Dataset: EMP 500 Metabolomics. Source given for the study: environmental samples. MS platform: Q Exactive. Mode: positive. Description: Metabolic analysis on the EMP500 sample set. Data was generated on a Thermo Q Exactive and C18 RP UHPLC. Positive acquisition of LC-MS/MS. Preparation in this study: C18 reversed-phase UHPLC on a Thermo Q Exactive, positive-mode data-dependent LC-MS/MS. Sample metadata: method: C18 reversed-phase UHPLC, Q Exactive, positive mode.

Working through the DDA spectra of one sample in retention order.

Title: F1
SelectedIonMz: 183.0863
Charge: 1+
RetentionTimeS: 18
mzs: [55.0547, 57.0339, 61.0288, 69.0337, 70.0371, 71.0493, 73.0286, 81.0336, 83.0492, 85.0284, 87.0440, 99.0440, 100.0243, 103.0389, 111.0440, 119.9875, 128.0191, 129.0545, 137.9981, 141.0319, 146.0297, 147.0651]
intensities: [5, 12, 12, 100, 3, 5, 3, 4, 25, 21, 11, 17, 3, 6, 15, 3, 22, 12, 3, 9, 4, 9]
label: ["C4H7+", "C3H5O+", "C2H5O2+", "C4H5O+", null, "C4H7O+", "C3H5O2+", "C5H5O+", "C5H7O+", "C4H5O2+ (C2H10O4 lost)", "C4H7O2+ (C2H8O4 lost)", "C5H7O2+ (CH8O4 lost)", null, "C4H7O3+ (C2H8O3 lost)", "C6H7O2+ (H8O4 lost)", null, null, "C6H9O3+ (3 H2O lost)", null, null, null, "C6H11O4+ (2 H2O lost)"]
[M+H]+ of C6H14O6. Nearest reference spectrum Mannitol, OCC(O)C(O)C(O)C(O)CO; the fit is partial, so an isomer is as likely. Compound class: Organic oxygen compounds / Organooxygen compounds.

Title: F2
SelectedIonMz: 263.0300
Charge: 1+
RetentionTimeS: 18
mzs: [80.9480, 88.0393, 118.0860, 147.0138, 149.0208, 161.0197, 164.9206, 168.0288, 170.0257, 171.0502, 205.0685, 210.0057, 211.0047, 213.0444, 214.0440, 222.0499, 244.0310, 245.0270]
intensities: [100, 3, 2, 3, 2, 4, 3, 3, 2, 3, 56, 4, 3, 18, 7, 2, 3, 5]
No annotation.

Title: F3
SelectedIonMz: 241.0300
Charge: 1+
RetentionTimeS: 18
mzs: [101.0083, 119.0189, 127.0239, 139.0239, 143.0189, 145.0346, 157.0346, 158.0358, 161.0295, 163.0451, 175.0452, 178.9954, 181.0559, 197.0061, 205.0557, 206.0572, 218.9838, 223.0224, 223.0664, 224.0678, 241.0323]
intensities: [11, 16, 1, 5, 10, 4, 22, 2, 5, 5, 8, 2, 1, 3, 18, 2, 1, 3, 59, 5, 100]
Unassigned.

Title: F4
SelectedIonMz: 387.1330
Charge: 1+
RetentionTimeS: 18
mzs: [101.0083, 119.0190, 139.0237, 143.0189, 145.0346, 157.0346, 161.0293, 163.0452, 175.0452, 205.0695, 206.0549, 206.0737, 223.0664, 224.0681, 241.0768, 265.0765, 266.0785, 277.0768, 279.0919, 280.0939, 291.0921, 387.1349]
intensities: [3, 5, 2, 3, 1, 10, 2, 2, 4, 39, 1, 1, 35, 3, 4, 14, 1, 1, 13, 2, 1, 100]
Not annotated.

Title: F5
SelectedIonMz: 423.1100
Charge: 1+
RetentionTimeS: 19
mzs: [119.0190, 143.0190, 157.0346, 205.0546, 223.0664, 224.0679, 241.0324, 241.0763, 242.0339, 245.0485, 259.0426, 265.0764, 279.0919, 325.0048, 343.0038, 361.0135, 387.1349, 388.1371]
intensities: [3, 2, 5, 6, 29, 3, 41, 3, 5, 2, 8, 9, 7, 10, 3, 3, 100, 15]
No annotation.

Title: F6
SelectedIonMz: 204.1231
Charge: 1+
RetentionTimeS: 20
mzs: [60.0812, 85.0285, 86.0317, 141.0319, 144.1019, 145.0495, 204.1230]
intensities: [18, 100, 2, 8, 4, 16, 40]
label: ["C3H10N+", "C4H5O2+", null, null, "C7H14NO2+ (C2H4O2 lost)", "C6H9O4+ (C3H9N lost)", "C9H18NO4+ (precursor)"]
The ion is C9H18NO4+. Likely class: Carboxylic acids and derivatives.

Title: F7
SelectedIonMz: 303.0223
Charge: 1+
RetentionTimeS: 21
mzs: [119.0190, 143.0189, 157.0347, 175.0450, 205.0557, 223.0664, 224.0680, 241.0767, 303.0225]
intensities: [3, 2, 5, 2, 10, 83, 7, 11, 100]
No annotation.

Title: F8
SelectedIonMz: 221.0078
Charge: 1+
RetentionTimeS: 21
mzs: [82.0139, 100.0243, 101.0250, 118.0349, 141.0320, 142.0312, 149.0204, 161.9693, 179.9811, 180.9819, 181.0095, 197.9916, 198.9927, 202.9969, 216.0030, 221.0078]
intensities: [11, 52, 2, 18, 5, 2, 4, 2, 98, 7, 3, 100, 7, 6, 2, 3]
Unassigned.

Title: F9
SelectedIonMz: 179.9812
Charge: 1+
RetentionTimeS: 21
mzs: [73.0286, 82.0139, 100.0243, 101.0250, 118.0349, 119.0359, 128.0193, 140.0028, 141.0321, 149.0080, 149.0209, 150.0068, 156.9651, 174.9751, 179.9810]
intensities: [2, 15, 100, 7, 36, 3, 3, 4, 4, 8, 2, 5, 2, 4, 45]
Unassigned.

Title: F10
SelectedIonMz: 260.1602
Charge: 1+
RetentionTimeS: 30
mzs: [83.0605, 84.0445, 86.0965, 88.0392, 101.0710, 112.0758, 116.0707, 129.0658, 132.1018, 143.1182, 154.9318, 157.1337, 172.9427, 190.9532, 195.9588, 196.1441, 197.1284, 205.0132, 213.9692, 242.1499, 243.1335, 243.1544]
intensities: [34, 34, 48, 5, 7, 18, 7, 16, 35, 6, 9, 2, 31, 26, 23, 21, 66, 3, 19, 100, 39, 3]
label: ["C4H7N2+", "C4H6NO+", "C5H12N+", "C3H6NO2+", "C4H9N2O+", "C6H10NO+", "C5H10NO2+", "C5H9N2O2+", "C6H14NO2+", "C7H15N2O+", null, null, null, null, null, "C10H18N3O+ (CH2O2 + H2O lost)", "C10H17N2O2+ (CH5NO2 lost)", null, null, "C11H20N3O3+ (H2O lost)", "C11H19N2O4+ (NH3 lost)", null]
Ion C11H22N3O4+, likely [M+H]+ of C11H21N3O4; structure open. Likely class: Carboxylic acids and derivatives.
Chance of each structure for C11H21N3O4 [M+H]+: Gln-Ile, CCC(C)C(NC(=O)C(N)CCC(N)=O)C(=O)O 0.10 | Gln-Leu, CC(C)CC(NC(=O)C(N)CCC(N)=O)C(=O)O 0.06 | something else 0.84

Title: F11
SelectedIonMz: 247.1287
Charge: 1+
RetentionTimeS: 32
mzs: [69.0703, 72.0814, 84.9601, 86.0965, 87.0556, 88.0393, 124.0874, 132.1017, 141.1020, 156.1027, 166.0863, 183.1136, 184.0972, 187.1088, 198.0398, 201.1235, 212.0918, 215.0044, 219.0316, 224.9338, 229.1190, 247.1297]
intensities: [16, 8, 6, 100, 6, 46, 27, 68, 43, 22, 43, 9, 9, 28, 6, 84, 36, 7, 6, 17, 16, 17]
label: ["C5H9+", "C4H10N+", null, "C5H12N+", "C3H7N2O+", "C3H6NO2+", null, "C6H14NO2+", "C7H13N2O+", "C8H14NO2+ (C2H5NO3 lost)", "C9H12NO2+ (CH7NO3 lost)", "C9H15N2O2+ (CH2O2 + H2O lost)", "C9H14NO3+ (CH5NO2 lost)", "C8H15N2O3+ (C2H4O2 lost)", null, "C9H17N2O3+ (CH2O2 lost)", "C10H14NO4+ (H2O + NH3 lost)", null, null, null, "C10H17N2O4+ (H2O lost)", "C10H19N2O5+ (precursor)"]
C10H18N2O5, [M+H]+: aspartylleucine or an isomer (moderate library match). CC(C)CC(NC(=O)C(N)CC(=O)O)C(=O)O. Class: Carboxylic acids and derivatives.

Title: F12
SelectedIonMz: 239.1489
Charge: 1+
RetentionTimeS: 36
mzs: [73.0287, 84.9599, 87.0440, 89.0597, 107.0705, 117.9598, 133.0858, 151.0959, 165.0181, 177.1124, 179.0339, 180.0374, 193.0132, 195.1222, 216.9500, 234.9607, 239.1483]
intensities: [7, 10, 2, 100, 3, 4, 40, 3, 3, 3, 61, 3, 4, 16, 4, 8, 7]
label: ["C3H5O2+", null, null, "C4H9O2+", null, null, "C6H13O3+", null, null, null, null, null, null, "C8H19O5+ (C2H4O lost)", null, null, "C10H23O6+ (precursor)"]
The ion is C10H23O6+. May be an in-source fragment.

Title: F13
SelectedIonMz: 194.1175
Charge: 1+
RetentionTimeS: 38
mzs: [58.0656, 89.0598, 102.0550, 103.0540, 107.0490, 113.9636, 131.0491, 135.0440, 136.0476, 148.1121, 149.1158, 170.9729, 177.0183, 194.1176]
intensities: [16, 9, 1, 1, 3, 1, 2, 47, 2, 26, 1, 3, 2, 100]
label: ["C3H8N+", null, null, null, "C7H7O+ (C4H9NO lost)", null, null, "C8H7O2+ (C3H9N lost)", null, "C10H14N+ (CH2O2 lost)", null, null, null, "C11H16NO2+ (precursor)"]
Best ion formula, uncertain: C11H16NO2+.
Chance of each structure for C11H16NO2 [M]+: (3-carboxyphenyl)methyl-trimethylazanium, C[N+](C)(C)Cc1cccc(C(=O)O)c1 0.39 | (4-carboxyphenyl)methyl-trimethylazanium, C[N+](C)(C)Cc1ccc(C(=O)O)cc1 0.05 | something else 0.56

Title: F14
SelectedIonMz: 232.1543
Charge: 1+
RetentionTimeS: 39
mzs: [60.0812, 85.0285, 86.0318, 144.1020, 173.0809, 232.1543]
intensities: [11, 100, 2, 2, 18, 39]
label: ["C3H10N+", "C4H5O2+", null, "C7H14NO2+ (C4H8O2 lost)", "C8H13O4+ (C3H9N lost)", "C11H22NO4+ (precursor)"]
C11H22NO4, seen as [M]+: CAR 4:0. (acylcarnitine)

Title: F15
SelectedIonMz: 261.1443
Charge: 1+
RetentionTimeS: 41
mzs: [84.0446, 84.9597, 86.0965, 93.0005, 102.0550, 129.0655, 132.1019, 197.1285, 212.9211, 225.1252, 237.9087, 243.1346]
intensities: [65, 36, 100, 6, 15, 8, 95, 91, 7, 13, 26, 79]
label: ["C4H6NO+", null, "C5H12N+", null, "C4H8NO2+", "C5H9N2O2+", "C6H14NO2+", "C10H17N2O2+ (CH2O2 + H2O lost)", null, null, null, "C11H19N2O4+ (H2O lost)"]
Ion C11H21N2O5+, likely [M+H]+ of C11H20N2O5; structure open. Likely class: Carboxylic acids and derivatives.
Chance of each structure for C11H20N2O5 [M+H]+: Glu-Leu, CC(C)CC(NC(=O)C(N)CCC(=O)O)C(=O)O 0.50 | glutamylisoleucine, CCC(C)C(NC(=O)C(N)CCC(=O)O)C(=O)O 0.04 | something else 0.46

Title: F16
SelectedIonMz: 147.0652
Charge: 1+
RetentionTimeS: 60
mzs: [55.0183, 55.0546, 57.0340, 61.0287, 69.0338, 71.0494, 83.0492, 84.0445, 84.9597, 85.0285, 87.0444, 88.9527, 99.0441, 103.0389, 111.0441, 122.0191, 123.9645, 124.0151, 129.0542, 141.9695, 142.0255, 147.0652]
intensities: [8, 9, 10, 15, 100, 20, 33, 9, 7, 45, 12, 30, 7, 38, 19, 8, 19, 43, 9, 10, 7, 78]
label: ["C3H3O+ (C3H8O3 lost)", "C4H7+ (C2H4O4 lost)", "C3H5O+ (C3H6O3 lost)", "C2H5O2+ (C4H6O2 lost)", "C4H5O+ (C2H6O3 lost)", "C4H7O+ (C2H4O3 lost)", "C5H7O+ (CH2O2 + H2O lost)", null, null, "C4H5O2+ (C2H6O2 lost)", "C4H7O2+ (C2H4O2 lost)", null, "C5H7O2+ (CH4O2 lost)", "C4H7O3+ (C2H4O lost)", "C6H7O2+ (2 H2O lost)", null, null, null, "C6H9O3+ (H2O lost)", null, null, "C6H11O4+ (precursor)"]
The ion is C6H11O4+.

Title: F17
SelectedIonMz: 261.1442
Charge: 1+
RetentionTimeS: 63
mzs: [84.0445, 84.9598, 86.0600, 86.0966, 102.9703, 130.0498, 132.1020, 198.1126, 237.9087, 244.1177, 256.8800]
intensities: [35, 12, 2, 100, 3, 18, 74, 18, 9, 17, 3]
label: ["C4H6NO+", null, "C4H8NO+", "C5H12N+", null, "C5H8NO3+", "C6H14NO2+", "C10H16NO3+ (CH5NO2 lost)", null, "C11H18NO5+ (NH3 lost)", null]
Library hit: gamma-Glutamylleucine; C11H20N2O5; [M+H]+; CC(C)CC(NC(=O)CCC(N)C(=O)O)C(=O)O. Regioisomers cannot be ruled out by MS2. (Organic acids and derivatives > Carboxylic acids and derivatives)

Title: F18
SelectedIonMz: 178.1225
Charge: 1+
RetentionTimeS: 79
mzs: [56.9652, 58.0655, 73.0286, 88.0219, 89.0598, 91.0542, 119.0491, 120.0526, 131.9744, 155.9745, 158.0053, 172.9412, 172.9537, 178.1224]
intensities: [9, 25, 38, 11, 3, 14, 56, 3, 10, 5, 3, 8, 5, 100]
label: [null, "C3H8N+", null, null, null, "C7H7+ (C4H9NO lost)", "C8H7O+ (C3H9N lost)", null, null, null, null, null, null, "C11H16NO+ (precursor)"]
The ion is C11H16NO+.
Chance of each structure for C11H16NO [M]+: trimethyl(phenacyl)azanium, C[N+](C)(C)CC(=O)c1ccccc1 0.40 | (2-formylphenyl)methyl-trimethylazanium, C[N+](C)(C)Cc1ccccc1C=O 0.14 | (3-formylphenyl)methyl-trimethylazanium, C[N+](C)(C)Cc1cccc(C=O)c1 0.10 | (4-formylphenyl)methyl-trimethylazanium, C[N+](C)(C)Cc1ccc(C=O)cc1 0.03 | something else 0.33

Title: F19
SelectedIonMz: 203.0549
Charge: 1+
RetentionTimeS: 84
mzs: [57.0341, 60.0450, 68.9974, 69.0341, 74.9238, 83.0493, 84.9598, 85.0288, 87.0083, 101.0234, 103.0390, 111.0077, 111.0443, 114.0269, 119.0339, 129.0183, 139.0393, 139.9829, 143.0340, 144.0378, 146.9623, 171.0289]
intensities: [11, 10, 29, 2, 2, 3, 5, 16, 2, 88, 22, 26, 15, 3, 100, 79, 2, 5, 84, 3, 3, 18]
label: ["C3H5O+", null, "C3HO2+", null, null, null, null, "C4H5O2+", null, "C4H5O3+", "C4H7O3+", "C5H3O3+ (C3H8O3 lost)", "C6H7O2+ (C2H4O4 lost)", null, "C4H7O4+ (C4H4O2 lost)", "C5H5O4+ (C3H6O2 lost)", null, null, "C6H7O4+ (C2H4O2 lost)", null, null, "C7H7O5+ (CH4O lost)"]
The ion is C8H11O6+.
Chance of each structure: dimethyl 3,4-dioxohexanedioate, COC(=O)CC(=O)C(=O)CC(=O)OC as [M+H]+ 0.23 | dimethyl citrate, COC(=O)CC(O)(CC(=O)O)C(=O)OC as [M+H-H2O]+ 0.08 | COC(=O)CC(=O)CC(=O)C(=O)OC as [M+H]+ (in silico) 0.03 | something else 0.66

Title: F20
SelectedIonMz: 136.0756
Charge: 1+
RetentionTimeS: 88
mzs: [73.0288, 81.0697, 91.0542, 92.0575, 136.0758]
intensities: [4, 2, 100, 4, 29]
label: [null, null, "C7H7+ (CH3NO lost)", null, "C8H10NO+ (precursor)"]
The ion is C8H10NO+. Likely class: Benzene and substituted derivatives.
